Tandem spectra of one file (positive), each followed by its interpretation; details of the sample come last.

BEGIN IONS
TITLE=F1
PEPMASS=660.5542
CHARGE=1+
83.0898 3
113.0996 3
121.1106 3
147.1223 3
175.1467 4
203.1758 3
245.2277 3
269.2259 13 C20H29+
287.2402 20
339.2906 100 C21H39O3+
358.3048 4
361.2765 32
625.5201 21 C41H69O4+ (loss of H2O + NH3)
642.5878 6
643.4528 4
643.4832 7
643.5306 21 C41H71O5+ (loss of NH3)
643.5955 7
END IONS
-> The ion is C41H74NO5+. Class: Glycerolipids. Confidence 1.00. RT 11.3 min.

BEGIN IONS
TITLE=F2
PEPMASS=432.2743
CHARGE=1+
41.0406 4
46.0708 23
60.0600 18
60.0820 100 C3H10N+
89.0621 11
119.0862 69 C9H11+
133.0649 13 C9H9O+
415.2093 35
END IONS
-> The ion is C25H38NO5+. Another ion of the same compound would help confirm this. Confidence 0.94. RT 11.1 min.

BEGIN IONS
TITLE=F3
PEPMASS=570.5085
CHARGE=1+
60.0471 3
245.2298 4
250.2518 3
262.2531 23 C18H32N+
263.2365 5 C18H31O+
272.2577 4 C16H34NO2+
276.2333 3
280.2633 18 C18H34NO+
298.2754 12 C18H36NO2+
314.2700 3
516.4733 5
534.4866 22 C34H64NO3+ (loss of 2 H2O)
552.4971 100 C34H66NO4+ (loss of H2O)
570.5060 65 precursor
END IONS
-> The ion is C34H68NO5+. Class: Sphingolipids. Confidence 1.00. RT 10.6 min.

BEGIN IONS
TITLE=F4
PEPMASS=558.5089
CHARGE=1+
95.0887 4
97.0650 7 C6H9O+
109.0686 8
121.0996 5
123.0832 5
250.2468 9
252.2737 8
258.2440 12 C15H32NO2+
264.2695 18 C18H34N+
268.2708 16
270.2907 4
282.2799 31 C18H36NO+
300.2820 11
504.4888 11
522.4792 21
540.5004 100 C33H66NO4+ (loss of H2O)
541.5132 4
558.5063 45 precursor
END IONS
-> The ion is C33H68NO5+. Another ion of the same compound would help confirm this. Confidence 0.93. RT 10.6 min.

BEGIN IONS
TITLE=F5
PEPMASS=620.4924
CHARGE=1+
95.0833 4
123.1079 3
124.0039 5
239.1561 5
299.2477 4
299.2685 5
317.2568 4
334.2125 4
334.2374 55 C20H32NO3+
348.3041 4
352.2504 44 C17H38NO4S+
352.2712 3 C17H38NO6+
584.4476 7
584.4733 13 C34H66NO4S+ (loss of 2 H2O)
602.4497 5
602.4811 34 C34H68NO5S+ (loss of H2O)
602.5023 3
620.4925 100 precursor
END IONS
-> Ion C34H70NO6S+, likely [M+H]+ of C34H69NO6S; structure open. Class: Fatty Acyls. Confidence 0.93. RT 11.1 min.
Ranked candidates for C34H69NO6S [M+H]+: Sulfobacin A, CC(C)CCCCCCCCCCCC(O)CC(=O)NC(CS(=O)(=O)O)C(O)CCCCCCCCCCCC(C)C 30%; CCCCCCCCCCCCCCCC(O)C(=O)NC(CS(=O)(=O)O)C(O)CCCCCCCCCCCCCC 17%; CC(C)CCCCCCCCCCCCC(O)C(=O)NC(CS(=O)(=O)O)C(O)CCCCCCCCCCCC(C)C (in silico) 5%; something else 48%

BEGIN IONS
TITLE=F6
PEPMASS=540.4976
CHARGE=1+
57.0728 4
83.0840 10
109.1015 3
250.2463 63
252.2718 39
264.2686 100 C18H34N+
268.2619 9 C17H34NO+
283.0461 32
311.2870 10
487.4983 12
492.4725 30
492.4961 6
504.4769 96 C33H62NO2+ (loss of 2 H2O)
505.5092 25
522.4617 63
522.4906 53 C33H64NO3+ (loss of H2O)
522.5065 41
END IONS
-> The ion is C33H66NO4+. Confidence 0.96. RT 10.7 min.

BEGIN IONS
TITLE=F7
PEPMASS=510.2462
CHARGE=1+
105.0706 40 C8H9+
107.0489 84 C7H7O+
121.0638 23 C8H9O+
133.0647 87 C9H9O+
145.0630 51
147.0807 29 C10H11O+
163.0767 100 C10H11O2+
171.0818 20 C12H11O+
181.0866 34 C10H13O3+
189.0926 19 C12H13O2+
193.0880 31
251.1026 22
255.2543 25
282.2736 45
307.1319 20 C20H19O3+
325.1427 61 C20H21O4+
475.1986 18
510.2476 76 precursor
END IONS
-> The ion is C29H36NO7+. Class: Benzene and substituted derivatives. Confidence 0.98. RT 10.9 min.

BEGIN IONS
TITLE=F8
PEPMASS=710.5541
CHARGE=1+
259.2428 6 C19H31+
272.2600 7 C16H34NO2+
276.2688 45 C19H34N+
294.2851 4
364.3626 2
368.3181 7 C22H42NO3+
381.3841 9
382.3862 5
383.3998 4
530.4929 31 C35H64NO2+
532.5174 9
548.5080 8 C35H66NO3+
646.6274 5
647.6453 32
665.6568 22
674.6522 3
692.6388 4
710.5551 100 precursor
END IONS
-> The ion is C41H76NO8+. Class: Sphingolipids. Confidence 0.94. RT 10.7 min.

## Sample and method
Source given for the study: unidentified soil organisms
Instrument: TripleTOF 5600
This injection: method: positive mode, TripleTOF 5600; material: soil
Study: Nitrogen deposition soil samples
